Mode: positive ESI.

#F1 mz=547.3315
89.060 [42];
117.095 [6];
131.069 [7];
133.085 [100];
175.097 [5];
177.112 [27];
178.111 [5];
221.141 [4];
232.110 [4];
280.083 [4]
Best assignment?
Ion formula C24H51O13+; adduct and structure open. Class: Organooxygen compounds. Confidence 0.99. It comes off at 3.3 min.
Assigned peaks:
m/z 89.060 C4H9O2+
m/z 131.069 C6H11O3+
m/z 133.085 C6H13O3+
m/z 175.097 C8H15O4+
m/z 177.112 C8H17O4+

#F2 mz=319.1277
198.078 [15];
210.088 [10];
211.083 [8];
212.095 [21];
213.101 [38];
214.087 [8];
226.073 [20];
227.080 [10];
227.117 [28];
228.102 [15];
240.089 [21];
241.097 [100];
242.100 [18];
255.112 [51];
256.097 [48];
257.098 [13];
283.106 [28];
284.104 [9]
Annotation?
Ion C16H19N2O5+, likely [M+H]+ of C16H18N2O5; structure open. Confidence 0.91. It comes off at 3.5 min.
Assigned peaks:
m/z 213.101 C13H13N2O+
m/z 214.087 C13H12NO2+
m/z 227.080 C13H11N2O2+ (loss of C3H8O3)
m/z 227.117 C14H15N2O+ (loss of C2H4O4)
m/z 228.102 C14H14NO2+ (loss of C2H5NO3)
m/z 241.097 C14H13N2O2+ (loss of C2H6O3)
m/z 255.112 C15H15N2O2+ (loss of CH2O2 + H2O)
m/z 256.097 C15H14NO3+ (loss of CH5NO2)
m/z 283.106 C16H15N2O3+ (loss of 2 H2O)
Structure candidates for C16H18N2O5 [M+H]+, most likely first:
C=CC1=C(C)C(O)(C=C2NC(=O)C(CCC(=O)O)=C2C)NC1=O: 0.09
C=CC1=C(C)C(=O)NC1(O)C=C1NC(=O)C(CCC(=O)O)=C1C: 0.08
C=CC1=C(C)C(=O)NC1=CC1(O)NC(=O)C(CCC(=O)O)=C1C: 0.05
something else: 0.78

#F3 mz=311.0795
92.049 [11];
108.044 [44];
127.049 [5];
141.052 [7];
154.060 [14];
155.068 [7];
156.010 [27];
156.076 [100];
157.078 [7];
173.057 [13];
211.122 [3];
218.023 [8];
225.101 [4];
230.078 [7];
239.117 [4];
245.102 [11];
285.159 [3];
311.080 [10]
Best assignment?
Ion formula C12H15N4O4S+; adduct and structure open. Class: Benzene and substituted derivatives. Confidence 1.00. It comes off at 3.8 min.
Assigned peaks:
m/z 92.049 C6H6N+
m/z 108.044 C6H6NO+
m/z 127.049 C5H7N2O2+
m/z 154.060 C6H8N3O2+
m/z 156.010 C6H6NO2S+
m/z 156.076 C6H10N3O2+
m/z 218.023 C6H8N3O4S+ (loss of C6H7N)
m/z 245.102 C12H13N4O2+ (loss of H2O2S)
m/z 311.080 C12H15N4O4S+ (precursor)

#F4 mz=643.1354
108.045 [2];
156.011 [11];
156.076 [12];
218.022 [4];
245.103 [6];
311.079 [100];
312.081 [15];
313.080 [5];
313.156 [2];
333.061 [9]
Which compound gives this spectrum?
Ion formula C24H28N8NaO8S2+; adduct and structure open. Class: Benzene and substituted derivatives. Confidence 0.98. It comes off at 3.8 min.
Assigned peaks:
m/z 156.076 C6H10N3O2+

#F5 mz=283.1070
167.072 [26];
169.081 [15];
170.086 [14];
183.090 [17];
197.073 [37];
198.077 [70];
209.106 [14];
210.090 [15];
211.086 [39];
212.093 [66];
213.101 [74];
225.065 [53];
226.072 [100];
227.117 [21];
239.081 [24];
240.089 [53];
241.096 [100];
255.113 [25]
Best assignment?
Ion formula C16H15N2O3+; adduct and structure open. Confidence 0.94. It comes off at 4.3 min.
Assigned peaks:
m/z 183.090 C12H11N2+
m/z 209.106 C14H13N2+ (loss of C2H2O3)
m/z 210.090 C14H12NO+ (loss of C2H3NO2)
m/z 211.086 C13H11N2O+ (loss of C3H4O2)
m/z 213.101 C13H13N2O+ (loss of C3H2O2)
m/z 225.065 C13H9N2O2+ (loss of C3H6O)
m/z 227.117 C14H15N2O+ (loss of C2O2)
m/z 239.081 C14H11N2O2+ (loss of C2H4O)
m/z 241.096 C14H13N2O2+ (loss of C2H2O)
m/z 255.113 C15H15N2O2+ (loss of CO)

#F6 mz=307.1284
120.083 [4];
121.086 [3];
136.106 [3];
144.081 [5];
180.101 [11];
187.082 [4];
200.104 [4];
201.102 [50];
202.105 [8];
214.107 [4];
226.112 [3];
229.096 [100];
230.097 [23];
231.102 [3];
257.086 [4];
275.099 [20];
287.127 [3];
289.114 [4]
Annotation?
Ion formula C15H19N2O5+; adduct and structure open. Confidence 0.95. It comes off at 4.4 min.
Assigned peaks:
m/z 144.081 C10H10N+
m/z 180.101 C10H14NO2+
m/z 201.102 C12H13N2O+
m/z 214.107 C10H16NO4+ (loss of C5H3NO)
m/z 229.096 C13H13N2O2+ (loss of C2H6O3)
m/z 275.099 C14H15N2O4+ (loss of CH4O)

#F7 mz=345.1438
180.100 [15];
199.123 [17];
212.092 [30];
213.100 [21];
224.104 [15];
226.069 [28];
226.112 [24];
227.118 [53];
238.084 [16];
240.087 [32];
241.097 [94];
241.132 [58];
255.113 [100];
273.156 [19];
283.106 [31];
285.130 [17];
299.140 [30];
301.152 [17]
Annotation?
Ion formula probably C18H21N2O5+. Confidence 0.61. It comes off at 4.5 min.
Assigned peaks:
m/z 180.100 C10H14NO2+
m/z 199.123 C13H15N2+
m/z 212.092 C10H14NO4+
m/z 213.100 C13H13N2O+
m/z 226.069 C10H12NO5+
m/z 227.118 C14H15N2O+
m/z 238.084 C15H12NO2+
m/z 240.087 C11H14NO5+
m/z 241.097 C14H13N2O2+
m/z 241.132 C15H17N2O+
m/z 255.113 C15H15N2O2+ (loss of C3H6O3)
m/z 273.156 C16H21N2O2+ (loss of C2O3)
m/z 283.106 C16H15N2O3+ (loss of C2H6O2)
m/z 299.140 C17H19N2O3+ (loss of CH2O2)
m/z 301.152 C17H21N2O3+ (loss of CO2)

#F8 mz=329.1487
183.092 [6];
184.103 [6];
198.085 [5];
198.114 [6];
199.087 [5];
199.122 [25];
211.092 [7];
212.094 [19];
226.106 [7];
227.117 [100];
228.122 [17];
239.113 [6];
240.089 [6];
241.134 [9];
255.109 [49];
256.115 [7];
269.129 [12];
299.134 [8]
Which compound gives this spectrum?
Ion C18H21N2O4+, likely [M+H]+ of C18H20N2O4; structure open. Confidence 0.94. It comes off at 4.7 min.
Assigned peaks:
m/z 199.087 C12H11N2O+
m/z 199.122 C13H15N2+
m/z 226.106 C11H16NO4+
m/z 227.117 C14H15N2O+
m/z 241.134 C15H17N2O+ (loss of C3H4O3)
m/z 255.109 C15H15N2O2+ (loss of C3H6O2)
m/z 269.129 C16H17N2O2+ (loss of C2H4O2)
Structure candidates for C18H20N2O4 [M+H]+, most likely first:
C=CC1=C(C)C(=O)NC1=Cc1[nH]c(C=O)c(CCC(=O)OC)c1C: 0.18
C=CC1=C(C)C(=Cc2[nH]c(C=O)c(CCC(=O)OC)c2C)NC1=O: 0.06
CCC1=C2CCc3c([nH]c(C=O)c3CCC(=O)OC)C=C2NC1=O: 0.03
something else: 0.73

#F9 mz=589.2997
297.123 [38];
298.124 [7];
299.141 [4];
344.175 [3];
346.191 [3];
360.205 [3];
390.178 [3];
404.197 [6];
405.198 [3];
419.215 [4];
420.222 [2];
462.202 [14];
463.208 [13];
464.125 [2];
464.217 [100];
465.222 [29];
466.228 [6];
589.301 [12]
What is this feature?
Ion C33H41N4O6+, likely [M+H]+ of C33H40N4O6; structure open. Class: Tetrapyrroles and derivatives. Confidence 0.94. It comes off at 4.7 min.
Assigned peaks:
m/z 297.123 C17H17N2O3+
m/z 404.197 C24H26N3O3+
m/z 463.208 C28H31O6+
m/z 466.228 C26H32N3O5+
m/z 589.301 C33H41N4O6+ (precursor)
Structure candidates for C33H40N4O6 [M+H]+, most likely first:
CCC1=C(C)C(C=c2[nH]c(=Cc3[nH]c(CC4NC(=O)C(C)=C4CC)c(C)c3CCC(=O)O)c(CCC(=O)O)c2C)=NC1=O: 0.30
something else: 0.70

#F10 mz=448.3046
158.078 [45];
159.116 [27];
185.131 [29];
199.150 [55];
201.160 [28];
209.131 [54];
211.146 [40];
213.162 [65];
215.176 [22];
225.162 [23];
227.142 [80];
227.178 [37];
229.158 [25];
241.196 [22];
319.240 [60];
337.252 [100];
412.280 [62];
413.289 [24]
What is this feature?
Level 2: glycocholic acid | C26H43NO6 | [M+H-H2O]+ | CC(CCC(=O)NCC(=O)O)C1CCC2C3C(O)CC4CC(O)CCC4(C)C3CC(O)C12C No standard was run, so an isomer is possible. Belongs to Lipids and lipid-like molecules / Steroids and steroid derivatives. It comes off at 4.8 min.
Assigned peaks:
m/z 159.116 C12H15+
m/z 185.131 C14H17+
m/z 209.131 C16H17+
m/z 211.146 C16H19+
m/z 213.162 C16H21+
m/z 225.162 C17H21+
m/z 227.142 C16H19O+
m/z 227.178 C17H23+
m/z 229.158 C16H21O+
m/z 241.196 C18H25+
m/z 319.240 C24H31+
m/z 337.252 C24H33O+
m/z 412.280 C26H38NO3+ (loss of 2 H2O)

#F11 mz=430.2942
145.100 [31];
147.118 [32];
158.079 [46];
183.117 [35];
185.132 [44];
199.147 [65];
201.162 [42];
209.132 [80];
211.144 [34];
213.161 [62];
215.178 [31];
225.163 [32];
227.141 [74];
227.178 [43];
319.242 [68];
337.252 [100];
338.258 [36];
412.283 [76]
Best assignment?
glycocholic acid, C26H43NO6, [M+H-2H2O]+, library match (level 2). SMILES CC(CCC(=O)NCC(=O)O)C1CCC2C3C(O)CC4CC(O)CCC4(C)C3CC(O)C12C Stereochemistry is not determined. (Lipids and lipid-like molecules / Steroids and steroid derivatives). It comes off at 4.8 min.
Assigned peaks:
m/z 145.100 C11H13+
m/z 183.117 C14H15+
m/z 185.132 C14H17+
m/z 199.147 C15H19+
m/z 201.162 C15H21+
m/z 209.132 C16H17+
m/z 213.161 C16H21+
m/z 215.178 C16H23+
m/z 225.163 C17H21+
m/z 227.141 C16H19O+
m/z 227.178 C17H23+
m/z 319.242 C24H31+
m/z 337.252 C24H33O+ (loss of C2H7NO3)
m/z 412.283 C26H38NO3+ (loss of H2O)

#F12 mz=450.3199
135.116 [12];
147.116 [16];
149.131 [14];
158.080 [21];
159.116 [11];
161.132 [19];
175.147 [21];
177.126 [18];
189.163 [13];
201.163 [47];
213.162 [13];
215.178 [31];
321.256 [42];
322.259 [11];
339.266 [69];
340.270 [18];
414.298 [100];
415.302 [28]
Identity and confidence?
Ion formula C26H44NO5+; adduct and structure open. Class: Steroids and steroid derivatives. Possibly formed in the source. Confidence 1.00. It comes off at 5.3 min.
Assigned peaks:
m/z 135.116 C10H15+
m/z 147.116 C11H15+
m/z 149.131 C11H17+
m/z 158.080 C7H12NO3+
m/z 159.116 C12H15+
m/z 161.132 C12H17+
m/z 175.147 C13H19+
m/z 177.126 C12H17O+
m/z 189.163 C14H21+
m/z 201.163 C15H21+
m/z 213.162 C16H21+
m/z 215.178 C16H23+
m/z 321.256 C24H33+
m/z 339.266 C24H35O+
m/z 414.298 C26H40NO3+ (loss of 2 H2O)

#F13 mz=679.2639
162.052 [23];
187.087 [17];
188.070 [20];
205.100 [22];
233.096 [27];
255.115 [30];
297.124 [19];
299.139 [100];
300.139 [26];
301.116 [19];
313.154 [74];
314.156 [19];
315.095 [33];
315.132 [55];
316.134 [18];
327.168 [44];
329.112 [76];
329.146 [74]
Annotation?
No confident match or formula. It comes off at 5.6 min.

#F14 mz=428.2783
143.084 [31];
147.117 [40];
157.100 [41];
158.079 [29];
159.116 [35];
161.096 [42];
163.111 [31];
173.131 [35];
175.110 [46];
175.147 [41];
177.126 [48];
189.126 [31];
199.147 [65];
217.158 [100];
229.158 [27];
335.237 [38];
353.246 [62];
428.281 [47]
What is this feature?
Ion formula C26H38NO4+; adduct and structure open. Class: Steroids and steroid derivatives. Confidence 0.94. It comes off at 5.7 min.
Assigned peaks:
m/z 143.084 C11H11+
m/z 147.117 C11H15+
m/z 157.100 C12H13+
m/z 159.116 C12H15+
m/z 161.096 C11H13O+
m/z 163.111 C11H15O+
m/z 173.131 C13H17+
m/z 175.110 C12H15O+
m/z 175.147 C13H19+
m/z 177.126 C12H17O+
m/z 189.126 C13H17O+
m/z 199.147 C15H19+
m/z 217.158 C15H21O+
m/z 229.158 C16H21O+
m/z 335.237 C24H31O+ (loss of C2H7NO3)
m/z 353.246 C24H33O2+ (loss of C2H5NO2)
m/z 428.281 C26H38NO4+ (precursor)
Structure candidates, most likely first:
CC(CCC(=O)NCC(=O)O)C1CCC2C3C=CC4=CC(=O)CCC4(C)C3CCC12C as [M+H]+ (in silico): 0.09
CC(CCC(=O)NCC(=O)O)C1CCC2C3C(O)C(O)C4CC(=O)CCC4(C)C3CCC12C as [M+H-2H2O]+ (in silico): 0.03
something else: 0.88

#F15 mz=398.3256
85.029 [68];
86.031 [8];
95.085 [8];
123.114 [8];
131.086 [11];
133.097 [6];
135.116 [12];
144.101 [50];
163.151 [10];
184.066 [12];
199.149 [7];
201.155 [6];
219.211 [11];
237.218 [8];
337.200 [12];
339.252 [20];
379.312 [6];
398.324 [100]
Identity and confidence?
[M+H]+ of CAR 16:1, C23H43NO4 (rule-based lipid annotation). It comes off at 6.3 min.
Assigned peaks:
m/z 85.029 C4H5O2+
m/z 95.085 C7H11+
m/z 131.086 C10H11+
m/z 135.116 C10H15+
m/z 144.101 C7H14NO2+
m/z 219.211 C16H27+
m/z 339.252 C20H35O4+ (loss of C3H9N)
m/z 398.324 C23H44NO4+ (precursor)

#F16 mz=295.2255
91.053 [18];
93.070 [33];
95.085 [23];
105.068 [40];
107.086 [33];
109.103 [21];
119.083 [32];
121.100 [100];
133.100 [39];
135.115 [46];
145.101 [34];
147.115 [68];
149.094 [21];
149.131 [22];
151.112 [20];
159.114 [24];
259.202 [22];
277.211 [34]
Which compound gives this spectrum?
Ion formula C18H31O3+; adduct and structure open. Confidence 1.00. It comes off at 6.4 min.
Assigned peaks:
m/z 91.053 C7H7+
m/z 93.070 C7H9+
m/z 95.085 C7H11+
m/z 107.086 C8H11+
m/z 121.100 C9H13+
m/z 133.100 C10H13+
m/z 145.101 C11H13+
m/z 147.115 C11H15+
m/z 149.094 C10H13O+
m/z 149.131 C11H17+
m/z 151.112 C10H15O+

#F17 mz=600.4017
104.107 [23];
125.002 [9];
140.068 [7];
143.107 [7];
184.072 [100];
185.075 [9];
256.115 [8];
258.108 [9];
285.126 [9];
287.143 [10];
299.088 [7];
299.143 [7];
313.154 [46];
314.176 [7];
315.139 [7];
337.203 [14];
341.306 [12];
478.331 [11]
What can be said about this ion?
Lipid: LPC 24:4 (C32H58NO7P, [M+H]+). The chain is known only by its carbons and double bonds. It comes off at 7.4 min.
Assigned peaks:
m/z 104.107 C5H14NO+
m/z 143.107 C8H15O2+
m/z 184.072 C5H15NO4P+
m/z 258.108 C8H21NO6P+
m/z 287.143 C21H19O+
m/z 299.143 C22H19O+
m/z 313.154 C16H26O4P+
m/z 314.176 C19H24NO3+
m/z 478.331 C31H44NO3+

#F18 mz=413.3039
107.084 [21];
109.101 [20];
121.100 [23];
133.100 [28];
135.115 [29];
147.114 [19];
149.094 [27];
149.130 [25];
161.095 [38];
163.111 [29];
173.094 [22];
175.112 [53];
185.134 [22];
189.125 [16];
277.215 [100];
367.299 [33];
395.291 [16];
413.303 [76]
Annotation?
Ion C27H41O3+, likely [M+H]+ of C27H40O3; structure open. Class: Steroids and steroid derivatives. Confidence 0.89. It comes off at 7.5 min.
Assigned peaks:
m/z 107.084 C8H11+
m/z 109.101 C8H13+
m/z 121.100 C9H13+
m/z 133.100 C10H13+
m/z 135.115 C10H15+
m/z 149.094 C10H13O+
m/z 161.095 C11H13O+
m/z 163.111 C11H15O+
m/z 173.094 C12H13O+
m/z 175.112 C12H15O+
m/z 189.125 C13H17O+
m/z 277.215 C18H29O2+
m/z 367.299 C26H39O+ (loss of CH2O2)
m/z 395.291 C27H39O2+ (loss of H2O)
m/z 413.303 C27H41O3+ (precursor)
Structure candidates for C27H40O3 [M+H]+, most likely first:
CC(CCCC(C)C1CCC2C3C=CC4=CC(=O)CCC4(C)C3CCC12C)C(=O)O (in silico): 0.15
COC(=O)CCCCC(C)C1CCC2C3C=CC4=CC(=O)CCC4(C)C3CCC12C: 0.04
something else: 0.81

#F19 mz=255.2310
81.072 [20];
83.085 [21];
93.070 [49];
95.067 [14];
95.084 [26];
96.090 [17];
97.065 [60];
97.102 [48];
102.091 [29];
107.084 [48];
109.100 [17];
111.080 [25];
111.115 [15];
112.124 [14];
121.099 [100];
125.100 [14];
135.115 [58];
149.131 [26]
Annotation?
Ion formula C16H31O2+; adduct and structure open. Class: Fatty Acyls. Confidence 1.00. It comes off at 7.7 min.
Assigned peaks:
m/z 83.085 C6H11+
m/z 93.070 C7H9+
m/z 95.084 C7H11+
m/z 97.065 C6H9O+
m/z 97.102 C7H13+
m/z 107.084 C8H11+
m/z 109.100 C8H13+
m/z 111.080 C7H11O+
m/z 121.099 C9H13+

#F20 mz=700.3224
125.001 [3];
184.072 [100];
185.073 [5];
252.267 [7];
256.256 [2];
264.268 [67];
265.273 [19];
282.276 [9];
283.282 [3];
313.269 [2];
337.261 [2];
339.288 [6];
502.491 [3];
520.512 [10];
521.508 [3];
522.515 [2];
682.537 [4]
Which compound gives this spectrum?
Ion C37H43FN7O6+; neutral C37H42FN7O6, RDBE 20; structure open. It comes off at 9.6 min.
Assigned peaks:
m/z 252.267 C17H34N+
m/z 264.268 C18H34N+

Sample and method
Organism or sample type: Homo sapiens
MS platform: maXis
Study design: Plasma from patients with Staphylococcus aureus infection was profiled by untargeted LC-MS/MS to find infection biomarkers.
This injection: material: plasma
Dataset: S aureus infection biomarkers
